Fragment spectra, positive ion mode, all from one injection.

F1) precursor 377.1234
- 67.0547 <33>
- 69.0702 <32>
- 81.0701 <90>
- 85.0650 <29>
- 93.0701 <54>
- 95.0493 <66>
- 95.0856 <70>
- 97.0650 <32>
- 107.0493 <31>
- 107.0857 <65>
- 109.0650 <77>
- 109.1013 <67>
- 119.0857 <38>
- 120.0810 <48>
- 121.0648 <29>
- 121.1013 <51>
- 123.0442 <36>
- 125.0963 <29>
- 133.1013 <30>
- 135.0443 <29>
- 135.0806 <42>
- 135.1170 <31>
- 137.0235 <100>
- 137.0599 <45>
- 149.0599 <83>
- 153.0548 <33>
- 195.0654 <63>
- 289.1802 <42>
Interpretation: Formula C19H20O8 ([M+H]+), rings plus double bonds: 10. No structure assigned. Retention 170 s.
Peak assignments: 67.0547 C5H7+; 69.0702 C5H9+; 81.0701 C6H9+; 85.0650 C5H9O+; 93.0701 C7H9+; 95.0493 C6H7O+; 95.0856 C7H11+; 97.0650 C6H9O+; 107.0493 C7H7O+; 107.0857 C8H11+; 109.0650 C7H9O+; 109.1013 C8H13+; 119.0857 C9H11+; 121.0648 C8H9O+; 123.0442 C7H7O2+; 125.0963 C8H13O+; 133.1013 C10H13+; 135.0443 C8H7O2+; 135.0806 C9H11O+; 135.1170 C10H15+; 137.0235 C7H5O3+; 137.0599 C8H9O2+; 149.0599 C9H9O2+; 153.0548 C8H9O3+; 195.0654 C10H11O4+ (C9H10O4 lost)

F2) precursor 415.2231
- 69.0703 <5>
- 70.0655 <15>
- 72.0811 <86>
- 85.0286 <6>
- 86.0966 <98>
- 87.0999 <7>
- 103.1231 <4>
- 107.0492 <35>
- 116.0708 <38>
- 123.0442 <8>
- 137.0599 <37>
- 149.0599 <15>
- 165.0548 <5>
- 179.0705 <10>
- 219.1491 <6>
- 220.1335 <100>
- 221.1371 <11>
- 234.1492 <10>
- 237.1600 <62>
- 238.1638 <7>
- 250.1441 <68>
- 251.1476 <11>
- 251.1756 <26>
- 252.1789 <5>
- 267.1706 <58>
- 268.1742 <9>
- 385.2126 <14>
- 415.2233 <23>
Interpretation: C23H31N2O5+; most likely C23H30N2O5 as [M+H]+. No structure assigned. Estimated probability 0.97. Retention 172 s.
Peak assignments: 69.0703 C5H9+; 70.0655 C4H8N+; 72.0811 C4H10N+; 85.0286 C4H5O2+; 86.0966 C5H12N+; 103.1231 C5H15N2+; 107.0492 C7H7O+; 116.0708 C5H10NO2+; 123.0442 C7H7O2+; 137.0599 C8H9O2+; 149.0599 C9H9O2+; 165.0548 C9H9O3+; 179.0705 C10H11O3+; 219.1491 C13H19N2O+ (C10H12O4 lost); 220.1335 C13H18NO2+ (C10H13NO3 lost); 234.1492 C14H20NO2+ (C9H11NO3 lost); 237.1600 C13H21N2O2+ (C10H10O3 lost); 250.1441 C14H20NO3+ (C9H11NO2 lost); 251.1756 C14H23N2O2+ (C9H8O3 lost); 267.1706 C14H23N2O3+ (C9H8O2 lost); 385.2126 C22H29N2O4+ (CH2O lost); 415.2233 precursor
Structure candidates for C23H30N2O5 [M+H]+, most likely first: COc1cc(CCC(=O)NCCCCNC(=O)CCc2ccc(O)cc2)ccc1O (in silico) 0.21; none of these 0.79

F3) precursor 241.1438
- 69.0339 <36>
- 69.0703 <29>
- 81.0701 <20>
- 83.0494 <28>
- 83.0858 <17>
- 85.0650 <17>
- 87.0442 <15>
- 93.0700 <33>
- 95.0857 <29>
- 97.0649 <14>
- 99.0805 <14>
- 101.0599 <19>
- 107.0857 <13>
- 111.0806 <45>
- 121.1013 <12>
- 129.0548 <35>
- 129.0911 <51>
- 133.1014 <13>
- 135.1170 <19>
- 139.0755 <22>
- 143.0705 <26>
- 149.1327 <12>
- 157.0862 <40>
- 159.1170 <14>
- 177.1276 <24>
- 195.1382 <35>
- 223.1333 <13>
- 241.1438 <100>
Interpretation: Composition C13H21O4+; not identified further. Estimated probability 1.00. Retention 167 s.
Peak assignments: 69.0339 C4H5O+ (C9H16O3 lost); 69.0703 C5H9+ (C8H12O4 lost); 81.0701 C6H9+ (C7H12O4 lost); 83.0494 C5H7O+ (C8H14O3 lost); 83.0858 C6H11+ (C7H10O4 lost); 85.0650 C5H9O+ (C8H12O3 lost); 87.0442 C4H7O2+ (C9H14O2 lost); 93.0700 C7H9+ (C6H12O4 lost); 95.0857 C7H11+ (C6H10O4 lost); 97.0649 C6H9O+ (C7H12O3 lost); 99.0805 C6H11O+ (C7H10O3 lost); 101.0599 C5H9O2+ (C8H12O2 lost); 107.0857 C8H11+ (C5H10O4 lost); 111.0806 C7H11O+ (C6H10O3 lost); 129.0548 C6H9O3+ (C7H12O lost); 129.0911 C7H13O2+ (C6H8O2 lost); 133.1014 C10H13+ (C3H8O4 lost); 135.1170 C10H15+ (C3H6O4 lost); 139.0755 C8H11O2+ (C5H10O2 lost); 143.0705 C7H11O3+ (C6H10O lost); 149.1327 C11H17+ (C2H4O4 lost); 157.0862 C8H13O3+ (C5H8O lost); 159.1170 C12H15+ (CH6O4 lost); 177.1276 C12H17O+ (CH2O2 + H2O lost); 195.1382 C12H19O2+ (CH2O2 lost); 223.1333 C13H19O3+ (H2O lost); 241.1438 precursor

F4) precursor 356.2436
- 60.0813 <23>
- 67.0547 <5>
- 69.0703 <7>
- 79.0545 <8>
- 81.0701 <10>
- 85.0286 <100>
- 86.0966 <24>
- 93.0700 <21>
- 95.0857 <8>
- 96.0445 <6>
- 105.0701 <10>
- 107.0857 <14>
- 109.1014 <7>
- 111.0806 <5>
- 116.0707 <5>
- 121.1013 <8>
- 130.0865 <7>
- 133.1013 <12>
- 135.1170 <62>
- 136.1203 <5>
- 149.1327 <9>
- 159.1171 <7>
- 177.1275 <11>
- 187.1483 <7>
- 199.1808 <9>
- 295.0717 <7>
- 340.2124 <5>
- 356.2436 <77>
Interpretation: Lipid: CAR 12:2;O (C19H33NO5, [M+H]+). Only the carbons, unsaturation and extra oxygens of the chain are known. Retention 170 s.
Peak assignments: 60.0813 C3H10N+; 67.0547 C5H7+; 69.0703 C5H9+; 79.0545 C6H7+; 81.0701 C6H9+; 85.0286 C4H5O2+; 86.0966 C5H12N+; 93.0700 C7H9+; 95.0857 C7H11+; 96.0445 C5H6NO+; 105.0701 C8H9+; 107.0857 C8H11+; 109.1014 C8H13+; 111.0806 C7H11O+; 116.0707 C5H10NO2+; 130.0865 C6H12NO2+; 133.1013 C10H13+; 135.1170 C10H15+; 149.1327 C11H17+; 159.1171 C12H15+ (C7H19NO5 lost); 177.1275 C12H17O+ (C7H17NO4 lost); 187.1483 C14H19+ (C5H15NO5 lost); 340.2124 C18H30NO5+ (CH4 lost); 356.2436 precursor

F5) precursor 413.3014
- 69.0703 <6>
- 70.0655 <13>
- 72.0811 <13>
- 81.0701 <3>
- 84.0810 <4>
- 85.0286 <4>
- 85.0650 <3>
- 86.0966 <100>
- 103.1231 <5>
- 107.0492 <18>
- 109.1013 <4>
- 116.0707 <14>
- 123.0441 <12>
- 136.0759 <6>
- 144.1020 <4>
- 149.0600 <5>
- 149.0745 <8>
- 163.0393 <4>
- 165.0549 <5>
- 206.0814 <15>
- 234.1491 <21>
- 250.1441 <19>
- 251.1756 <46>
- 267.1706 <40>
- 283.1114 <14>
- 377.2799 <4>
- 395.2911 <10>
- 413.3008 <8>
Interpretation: Best ion formula, uncertain: C22H41N2O5+. Estimated probability 0.78. Retention 171 s.
Peak assignments: 69.0703 C5H9+; 70.0655 C4H8N+; 72.0811 C4H10N+; 86.0966 C5H12N+; 103.1231 C5H15N2+; 107.0492 C7H7O+; 109.1013 C8H13+; 116.0707 C5H10NO2+; 123.0441 C7H7O2+; 136.0759 C8H10NO+; 149.0600 C9H9O2+; 163.0393 C9H7O3+; 165.0549 C9H9O3+; 206.0814 C11H12NO3+; 251.1756 C14H23N2O2+ (C8H18O3 lost); 267.1706 C14H23N2O3+ (C8H18O2 lost); 377.2799 C22H37N2O3+ (2 H2O lost); 395.2911 C22H39N2O4+ (H2O lost); 413.3008 precursor

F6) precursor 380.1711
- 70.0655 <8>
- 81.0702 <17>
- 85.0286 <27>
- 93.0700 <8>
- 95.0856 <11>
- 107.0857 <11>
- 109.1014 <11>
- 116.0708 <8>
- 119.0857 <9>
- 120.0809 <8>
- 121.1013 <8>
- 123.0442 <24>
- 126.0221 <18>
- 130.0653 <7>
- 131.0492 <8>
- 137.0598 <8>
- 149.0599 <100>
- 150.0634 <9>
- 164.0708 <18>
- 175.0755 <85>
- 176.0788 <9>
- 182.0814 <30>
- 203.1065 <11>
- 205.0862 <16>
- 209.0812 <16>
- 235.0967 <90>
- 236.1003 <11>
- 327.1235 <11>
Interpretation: Composition C19H26NO7+; not identified further. Estimated probability 0.96. Retention 168 s.
Peak assignments: 81.0702 C6H9+; 85.0286 C4H5O2+; 93.0700 C7H9+; 95.0856 C7H11+; 107.0857 C8H11+; 109.1014 C8H13+; 119.0857 C9H11+; 123.0442 C7H7O2+; 131.0492 C9H7O+; 137.0598 C8H9O2+; 149.0599 C9H9O2+; 164.0708 C9H10NO2+; 175.0755 C11H11O2+; 182.0814 C9H12NO3+ (C10H14O4 lost); 203.1065 C13H15O2+ (C6H11NO5 lost); 205.0862 C12H13O3+ (C7H13NO4 lost); 209.0812 C11H13O4+ (C8H13NO3 lost); 235.0967 C13H15O4+ (C6H11NO3 lost); 327.1235 C19H19O5+ (2 H2O + NH3 lost)

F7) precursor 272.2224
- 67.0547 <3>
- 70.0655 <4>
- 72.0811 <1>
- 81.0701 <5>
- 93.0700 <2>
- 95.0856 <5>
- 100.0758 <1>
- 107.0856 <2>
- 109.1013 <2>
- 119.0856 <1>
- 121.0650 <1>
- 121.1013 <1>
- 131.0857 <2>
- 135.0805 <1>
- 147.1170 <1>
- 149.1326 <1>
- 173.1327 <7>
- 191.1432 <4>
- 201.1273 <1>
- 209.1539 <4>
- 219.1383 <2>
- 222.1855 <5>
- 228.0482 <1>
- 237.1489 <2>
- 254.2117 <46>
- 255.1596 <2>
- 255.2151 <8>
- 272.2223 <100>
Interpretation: C15H30NO3+; most likely C15H29NO3 as [M+H]+. No structure assigned. Estimated probability 0.96. Retention 171 s.
Peak assignments: 67.0547 C5H7+; 70.0655 C4H8N+; 81.0701 C6H9+ (C9H21NO3 lost); 93.0700 C7H9+ (C8H21NO3 lost); 95.0856 C7H11+ (C8H19NO3 lost); 107.0856 C8H11+ (C7H19NO3 lost); 131.0857 C10H11+ (C5H19NO3 lost); 173.1327 C13H17+ (C2H13NO3 lost); 191.1432 C13H19O+ (C2H11NO2 lost); 209.1539 C13H21O2+ (C2H9NO lost); 222.1855 C14H24NO+ (CH6O2 lost); 254.2117 C15H28NO2+ (H2O lost); 272.2223 precursor
Structure candidates for C15H29NO3 [M+H]+, most likely first: COC(=O)CCCCCCCC1CCC(O)C(C)N1 0.40; none of these 0.60

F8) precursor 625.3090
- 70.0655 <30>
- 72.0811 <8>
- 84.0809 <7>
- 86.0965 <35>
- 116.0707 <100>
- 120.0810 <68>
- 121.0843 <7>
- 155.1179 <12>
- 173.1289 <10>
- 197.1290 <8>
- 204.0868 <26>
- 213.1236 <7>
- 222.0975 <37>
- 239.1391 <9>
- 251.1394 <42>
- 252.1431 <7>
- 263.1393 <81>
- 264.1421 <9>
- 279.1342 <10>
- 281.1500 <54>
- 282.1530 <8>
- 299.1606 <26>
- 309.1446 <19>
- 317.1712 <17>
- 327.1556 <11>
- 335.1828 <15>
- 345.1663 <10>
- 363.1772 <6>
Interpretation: C29H45N4O11+; most likely C29H44N4O11 as [M+H]+. No structure assigned. Estimated probability 0.94. Retention 167 s.
Peak assignments: 70.0655 C4H8N+; 72.0811 C4H10N+; 84.0809 C5H10N+; 86.0965 C5H12N+; 116.0707 C5H10NO2+; 120.0810 C8H10N+; 155.1179 C8H15N2O+; 173.1289 C8H17N2O2+; 197.1290 C10H17N2O2+; 204.0868 C8H14NO5+; 213.1236 C10H17N2O3+; 222.0975 C8H16NO6+; 239.1391 C12H19N2O3+; 251.1394 C13H19N2O3+; 263.1393 C14H19N2O3+; 279.1342 C14H19N2O4+; 281.1500 C14H21N2O4+; 299.1606 C14H23N2O5+; 309.1446 C15H21N2O5+; 317.1712 C14H25N2O6+; 327.1556 C15H23N2O6+; 335.1828 C14H27N2O7+; 345.1663 C15H25N2O7+; 363.1772 C15H27N2O8+
Structure candidates for C29H44N4O11 [M+H]+, most likely first: CCC(C)C(NC(=O)C(CO)NCC(=O)C(O)C(O)C(O)CO)C(=O)NC(Cc1ccccc1)C(=O)N1CCCC1C(=O)O (in silico) 0.07; CC(C)CC(NC(=O)C(CO)NCC(=O)C(O)C(O)C(O)CO)C(=O)NC(Cc1ccccc1)C(=O)N1CCCC1C(=O)O (in silico) 0.05; none of these 0.88

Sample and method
Organism: Mus musculus
Mass spectrometer: Q Exactive
Method: C18 positive mode DDA Q Exactive
Material: feces
Title: Maternal Infant Mouse Antibiotics
Repository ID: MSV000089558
